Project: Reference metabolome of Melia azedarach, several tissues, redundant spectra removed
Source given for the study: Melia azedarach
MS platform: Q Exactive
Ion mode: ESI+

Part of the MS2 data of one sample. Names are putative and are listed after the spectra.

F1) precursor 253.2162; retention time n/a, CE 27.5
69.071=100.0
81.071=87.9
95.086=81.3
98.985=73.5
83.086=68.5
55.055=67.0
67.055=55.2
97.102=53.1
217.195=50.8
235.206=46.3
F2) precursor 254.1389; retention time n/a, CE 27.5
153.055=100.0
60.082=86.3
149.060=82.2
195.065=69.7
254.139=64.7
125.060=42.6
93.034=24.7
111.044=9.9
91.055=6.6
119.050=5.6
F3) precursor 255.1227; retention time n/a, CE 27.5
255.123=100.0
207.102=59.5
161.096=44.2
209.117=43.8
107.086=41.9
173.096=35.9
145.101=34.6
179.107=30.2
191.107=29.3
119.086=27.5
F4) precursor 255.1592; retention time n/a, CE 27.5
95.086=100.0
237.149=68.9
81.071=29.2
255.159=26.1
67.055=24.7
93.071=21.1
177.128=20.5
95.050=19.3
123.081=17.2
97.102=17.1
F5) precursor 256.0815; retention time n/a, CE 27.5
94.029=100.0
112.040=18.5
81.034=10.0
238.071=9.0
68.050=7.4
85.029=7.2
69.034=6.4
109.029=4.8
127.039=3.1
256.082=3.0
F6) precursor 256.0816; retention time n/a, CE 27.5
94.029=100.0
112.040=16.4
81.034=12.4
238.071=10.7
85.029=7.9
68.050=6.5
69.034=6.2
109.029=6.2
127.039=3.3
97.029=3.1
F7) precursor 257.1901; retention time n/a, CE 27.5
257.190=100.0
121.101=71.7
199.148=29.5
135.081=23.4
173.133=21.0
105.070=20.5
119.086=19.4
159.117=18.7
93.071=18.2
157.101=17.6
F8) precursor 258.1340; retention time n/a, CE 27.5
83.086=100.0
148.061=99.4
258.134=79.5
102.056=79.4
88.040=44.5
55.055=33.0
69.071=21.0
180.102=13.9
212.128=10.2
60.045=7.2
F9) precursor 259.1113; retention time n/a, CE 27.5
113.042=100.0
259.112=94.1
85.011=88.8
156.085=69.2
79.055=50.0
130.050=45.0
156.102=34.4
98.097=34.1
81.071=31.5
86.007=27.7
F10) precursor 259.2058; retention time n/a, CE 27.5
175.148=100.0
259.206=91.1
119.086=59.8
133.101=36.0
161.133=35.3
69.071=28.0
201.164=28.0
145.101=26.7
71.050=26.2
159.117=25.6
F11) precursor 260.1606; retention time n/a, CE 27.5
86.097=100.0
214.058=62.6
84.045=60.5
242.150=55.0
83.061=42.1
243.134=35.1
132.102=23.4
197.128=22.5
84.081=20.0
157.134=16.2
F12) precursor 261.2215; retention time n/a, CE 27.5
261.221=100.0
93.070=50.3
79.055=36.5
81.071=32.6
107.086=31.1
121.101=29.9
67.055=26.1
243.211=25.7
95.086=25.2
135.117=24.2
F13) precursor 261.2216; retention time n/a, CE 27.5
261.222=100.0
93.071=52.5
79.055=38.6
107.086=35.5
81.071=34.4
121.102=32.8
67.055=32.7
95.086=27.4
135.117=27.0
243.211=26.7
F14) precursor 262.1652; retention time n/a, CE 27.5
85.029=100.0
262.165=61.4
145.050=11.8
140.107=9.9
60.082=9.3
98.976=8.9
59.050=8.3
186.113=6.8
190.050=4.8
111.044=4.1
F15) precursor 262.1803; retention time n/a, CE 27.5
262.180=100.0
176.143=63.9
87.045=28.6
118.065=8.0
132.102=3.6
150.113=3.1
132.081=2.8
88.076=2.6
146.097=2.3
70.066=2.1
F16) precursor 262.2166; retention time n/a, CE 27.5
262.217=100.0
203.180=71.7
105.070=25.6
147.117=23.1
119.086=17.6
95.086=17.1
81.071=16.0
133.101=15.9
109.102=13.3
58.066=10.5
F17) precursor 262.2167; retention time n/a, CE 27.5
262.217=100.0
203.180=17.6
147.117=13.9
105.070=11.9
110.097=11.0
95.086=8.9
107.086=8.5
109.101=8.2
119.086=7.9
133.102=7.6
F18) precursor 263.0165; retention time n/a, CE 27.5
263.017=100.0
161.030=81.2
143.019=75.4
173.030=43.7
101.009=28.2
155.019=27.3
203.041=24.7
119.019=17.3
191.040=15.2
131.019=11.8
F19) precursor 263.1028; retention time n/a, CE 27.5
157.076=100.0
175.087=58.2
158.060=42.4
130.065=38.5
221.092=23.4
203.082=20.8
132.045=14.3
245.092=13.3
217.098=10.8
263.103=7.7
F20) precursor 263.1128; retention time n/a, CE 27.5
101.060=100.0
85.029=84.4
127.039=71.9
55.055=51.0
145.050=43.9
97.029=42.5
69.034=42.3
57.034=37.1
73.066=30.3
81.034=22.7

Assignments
F1 (253.2162): The ion is C16H29O2+.
Peak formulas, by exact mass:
55.055 C4H7+
67.055 C5H7+
69.071 C5H9+
81.071 C6H9+
83.086 C6H11+
95.086 C7H11+
97.102 C7H13+
217.195 C16H25+ (2 H2O lost)
235.206 C16H27O+ (H2O lost)
F2 (254.1389): The ion is C13H20NO4+. Class: Carboxylic acids and derivatives. Confidence 1.00.
Peak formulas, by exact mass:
60.082 C3H10N+
91.055 C7H7+
93.034 C6H5O+
111.044 C6H7O2+
119.050 C8H7O+
125.060 C7H9O2+
149.060 C9H9O2+
153.055 C8H9O3+
195.065 C10H11O4+ (C3H9N lost)
254.139 C13H20NO4+ (precursor)
F3 (255.1227): C13H19O5+; most likely C13H18O5 as [M+H]+. No structure assigned. Confidence 0.84.
Peak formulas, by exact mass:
107.086 C8H11+
119.086 C9H11+
145.101 C11H13+
161.096 C11H13O+ (C2H6O4 lost)
173.096 C12H13O+ (CH6O4 lost)
179.107 C11H15O2+ (C2H4O3 lost)
191.107 C12H15O2+ (CH2O2 + H2O lost)
207.102 C12H15O3+ (CH4O2 lost)
209.117 C12H17O3+ (CH2O2 lost)
255.123 C13H19O5+ (precursor)
F4 (255.1592): The ion is C14H23O4+. Confidence 1.00.
Peak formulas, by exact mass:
67.055 C5H7+
81.071 C6H9+
93.071 C7H9+
95.050 C6H7O+
95.086 C7H11+
97.102 C7H13+
123.081 C8H11O+
177.128 C12H17O+ (C2H6O3 lost)
237.149 C14H21O3+ (H2O lost)
255.159 C14H23O4+ (precursor)
F5 (256.0815): C11H14NO6+; most likely C11H13NO6 as [M+H]+. No structure assigned.
Peak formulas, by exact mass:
68.050 C4H6N+
69.034 C4H5O+
81.034 C5H5O+
85.029 C4H5O2+
94.029 C5H4NO+
109.029 C6H5O2+
112.040 C5H6NO2+
238.071 C11H12NO5+ (H2O lost)
256.082 C11H14NO6+ (precursor)
F6 (256.0816): C11H14NO6+; most likely C11H13NO6 as [M+H]+. No structure assigned.
Peak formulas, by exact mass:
68.050 C4H6N+
69.034 C4H5O+
81.034 C5H5O+
85.029 C4H5O2+
94.029 C5H4NO+
109.029 C6H5O2+
112.040 C5H6NO2+
238.071 C11H12NO5+ (H2O lost)
F7 (257.1901): The ion is C18H25O+. Class: Prenol lipids. Confidence 1.00.
Peak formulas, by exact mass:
93.071 C7H9+
105.070 C8H9+
119.086 C9H11+
121.101 C9H13+
135.081 C9H11O+
157.101 C12H13+
159.117 C12H15+ (C6H10O lost)
173.133 C13H17+ (C5H8O lost)
199.148 C15H19+ (C3H6O lost)
257.190 C18H25O+ (precursor)
F8 (258.1340): The ion is C12H20NO5+. Class: Carboxylic acids and derivatives.
Peak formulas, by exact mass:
55.055 C4H7+
60.045 C2H6NO+
69.071 C5H9+
83.086 C6H11+
88.040 C3H6NO2+
102.056 C4H8NO2+
148.061 C5H10NO4+
180.102 C10H14NO2+ (C2H6O3 lost)
212.128 C11H18NO3+ (CH2O2 lost)
258.134 C12H20NO5+ (precursor)
F9 (259.1113): C11H19N2O3S+; most likely C11H18N2O3S as [M+H]+. No structure assigned. Confidence 0.77.
Peak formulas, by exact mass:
79.055 C6H7+
81.071 C6H9+
85.011 C4H5S+
86.007 C3H4NS+
98.097 C6H12N+
113.042 C6H9S+
130.050 C5H8NO3+
156.085 C8H14NS+
156.102 C8H14NO2+
259.112 C11H19N2O3S+ (precursor)
F10 (259.2058): The ion is C18H27O+. Class: Prenol lipids. Confidence 1.00.
Peak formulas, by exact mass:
69.071 C5H9+
71.050 C4H7O+
119.086 C9H11+
133.101 C10H13+
145.101 C11H13+
159.117 C12H15+
161.133 C12H17+ (C6H10O lost)
175.148 C13H19+ (C5H8O lost)
201.164 C15H21+ (C3H6O lost)
259.206 C18H27O+ (precursor)
F11 (260.1606): C11H22N3O4+; most likely C11H21N3O4 as [M+H]+. No structure assigned. Class: Carboxylic acids and derivatives.
Peak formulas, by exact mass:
83.061 C4H7N2+
84.045 C4H6NO+
84.081 C5H10N+
86.097 C5H12N+
132.102 C6H14NO2+
157.134 C8H17N2O+
197.128 C10H17N2O2+ (CH5NO2 lost)
242.150 C11H20N3O3+ (H2O lost)
243.134 C11H19N2O4+ (NH3 lost)
Candidates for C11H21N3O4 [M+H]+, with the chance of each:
Gln-Ile, CCC(C)C(NC(=O)C(N)CCC(N)=O)C(=O)O: 0.15
Gln-Leu, CC(C)CC(NC(=O)C(N)CCC(N)=O)C(=O)O: 0.04
not listed: 0.81
F12 (261.2215): The ion is C18H29O+. Confidence 1.00.
Peak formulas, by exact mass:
67.055 C5H7+
79.055 C6H7+
81.071 C6H9+
93.070 C7H9+
95.086 C7H11+
107.086 C8H11+
121.101 C9H13+
135.117 C10H15+
243.211 C18H27+ (H2O lost)
261.221 C18H29O+ (precursor)
F13 (261.2216): The ion is C18H29O+.
Peak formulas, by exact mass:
67.055 C5H7+
79.055 C6H7+
81.071 C6H9+
93.071 C7H9+
95.086 C7H11+
107.086 C8H11+
121.102 C9H13+
135.117 C10H15+
243.211 C18H27+ (H2O lost)
261.222 C18H29O+ (precursor)
F14 (262.1652): acylcarnitine; CAR 5:0;O; C12H23NO5; [M+H]+.
Peak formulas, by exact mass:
59.050 C3H7O+
60.082 C3H10N+
85.029 C4H5O2+
111.044 C6H7O2+
140.107 C8H14NO+
145.050 C6H9O4+
186.113 C9H16NO3+ (C3H8O2 lost)
262.165 C12H24NO5+ (precursor)
F15 (262.1803): The ion is C16H24NO2+.
Peak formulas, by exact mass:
87.045 C4H7O2+
88.076 C4H10NO+
118.065 C8H8N+
132.081 C9H10N+
132.102 C6H14NO2+
176.143 C12H18N+ (C4H6O2 lost)
262.180 C16H24NO2+ (precursor)
F16 (262.2166): The ion is C17H28NO+. Confidence 0.99.
Peak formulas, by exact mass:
58.066 C3H8N+
81.071 C6H9+
95.086 C7H11+
105.070 C8H9+
109.102 C8H13+
119.086 C9H11+
133.101 C10H13+
147.117 C11H15+
203.180 C15H23+ (C2H5NO lost)
262.217 C17H28NO+ (precursor)
F17 (262.2167): The ion is C17H28NO+.
Peak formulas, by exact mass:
95.086 C7H11+
105.070 C8H9+
107.086 C8H11+
109.101 C8H13+
110.097 C7H12N+
119.086 C9H11+
133.102 C10H13+
147.117 C11H15+
203.180 C15H23+ (C2H5NO lost)
262.217 C17H28NO+ (precursor)
F18 (263.0165): Unassigned.
F19 (263.1028): C13H15N2O4+; most likely C13H14N2O4 as [M+H]+. No structure assigned. Class: Indoles and derivatives.
Peak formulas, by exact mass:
130.065 C9H8N+
132.045 C8H6NO+
157.076 C10H9N2+
158.060 C10H8NO+
175.087 C10H11N2O+ (C3H4O3 lost)
203.082 C11H11N2O2+ (C2H4O2 lost)
217.098 C12H13N2O2+ (CH2O2 lost)
221.092 C11H13N2O3+ (C2H2O lost)
245.092 C13H13N2O3+ (H2O lost)
263.103 C13H15N2O4+ (precursor)
Candidates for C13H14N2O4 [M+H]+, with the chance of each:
CC(=O)N1C(C(=O)O)CC2(O)c3ccccc3NC12: 0.40
2-acetamido-3-(2-oxo-1,3-dihydroindol-3-yl)propanoic acid, CC(=O)NC(CC1C(=O)Nc2ccccc21)C(=O)O: 0.16
not listed: 0.44
F20 (263.1128): The ion is C11H19O7+.
Peak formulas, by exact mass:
55.055 C4H7+
57.034 C3H5O+
69.034 C4H5O+
73.066 C4H9O+
81.034 C5H5O+
85.029 C4H5O2+
97.029 C5H5O2+
101.060 C5H9O2+
127.039 C6H7O3+
145.050 C6H9O4+
